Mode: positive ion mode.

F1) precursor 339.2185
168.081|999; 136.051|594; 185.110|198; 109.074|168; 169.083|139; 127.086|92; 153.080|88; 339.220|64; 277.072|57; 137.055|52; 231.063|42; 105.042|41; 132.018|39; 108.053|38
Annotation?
Likely formula C20H26N4O ([M+H]+, ion C20H27N4O+). Estimated probability 0.92. RT 1.0 min.
Assigned peaks: m/z 127.086 C6H11N2O+ | m/z 136.051 C6H6N3O+ | m/z 168.081 C12H10N+ (C8H17N3O lost) | m/z 339.220 C20H27N4O+ precursor

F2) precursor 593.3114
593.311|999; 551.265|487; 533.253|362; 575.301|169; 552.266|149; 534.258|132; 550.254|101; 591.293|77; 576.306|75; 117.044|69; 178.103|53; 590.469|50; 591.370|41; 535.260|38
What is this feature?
C29H38FN10O3+ fits the precursor and fragments; [M+H]+ of C29H37FN10O3. Structure not assigned. RT 5.6 min.
Assigned peaks: m/z 178.103 C11H13FN+ | m/z 533.253 C26H30FN10O2+ (C3H8O lost) | m/z 550.254 C26H31FN10O3+• | m/z 551.265 C26H32FN10O3+ (C3H6 lost) | m/z 575.301 C29H36FN10O2+ (H2O lost) | m/z 593.311 C29H38FN10O3+ precursor

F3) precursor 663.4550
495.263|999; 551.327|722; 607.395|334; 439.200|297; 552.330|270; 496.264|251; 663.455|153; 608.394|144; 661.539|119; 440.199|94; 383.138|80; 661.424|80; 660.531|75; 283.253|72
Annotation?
Level 2: Tris(2,4-di-tert-butylphenyl)phosphate | C42H63O4P | [M+H]+ | CC(C)(C)c1ccc(OP(=O)(Oc2ccc(C(C)(C)C)cc2C(C)(C)C)Oc2ccc(C(C)(C)C)cc2C(C)(C)C)c(C(C)(C)C)c1. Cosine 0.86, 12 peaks. RT 8.0 min.
Assigned peaks: m/z 551.327 C34H48O4P+ (C8H16 lost) | m/z 663.455 C42H64O4P+ precursor

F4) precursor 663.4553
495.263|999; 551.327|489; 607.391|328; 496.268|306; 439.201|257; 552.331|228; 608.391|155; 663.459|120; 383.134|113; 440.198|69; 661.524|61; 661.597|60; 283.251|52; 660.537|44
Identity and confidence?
[M+H]+, C42H63O4P, CC(C)(C)c1ccc(OP(=O)(Oc2ccc(C(C)(C)C)cc2C(C)(C)C)Oc2ccc(C(C)(C)C)cc2C(C)(C)C)c(C(C)(C)C)c1, Tris(2,4-di-tert-butylphenyl)phosphate [level 2] Stereochemistry is not determined. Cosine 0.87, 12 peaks. RT 8.1 min.
Assigned peaks: m/z 551.327 C34H48O4P+ (C8H16 lost) | m/z 607.391 C38H56O4P+ (C4H8 lost) | m/z 663.459 C42H64O4P+ precursor

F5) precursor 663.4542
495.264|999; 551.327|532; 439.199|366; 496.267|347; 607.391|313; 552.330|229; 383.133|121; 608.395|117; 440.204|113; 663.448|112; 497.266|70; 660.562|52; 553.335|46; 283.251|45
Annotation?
[M+H]+ of Tris(2,4-di-tert-butylphenyl)phosphate (C42H63O4P); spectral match. CC(C)(C)c1ccc(OP(=O)(Oc2ccc(C(C)(C)C)cc2C(C)(C)C)Oc2ccc(C(C)(C)C)cc2C(C)(C)C)c(C(C)(C)C)c1. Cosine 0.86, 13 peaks. RT 8.1 min.
Assigned peaks: m/z 495.264 C30H40O4P+ (C12H24 lost) | m/z 551.327 C34H48O4P+ (C8H16 lost) | m/z 607.391 C38H56O4P+ (C4H8 lost) | m/z 663.448 C42H64O4P+ precursor

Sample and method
Source: Moorena bouillonii
Mass spectrometer: impact HD
Setting: Guam
Material: cyanobacterial biomass
Shrimp association: shrimp
Latitude and longitude as deposited: 13.60 N, 144.84 E
Extract: dichloromethane-methanol (2:1)
Title: Moorena bouillonii extracts
Repository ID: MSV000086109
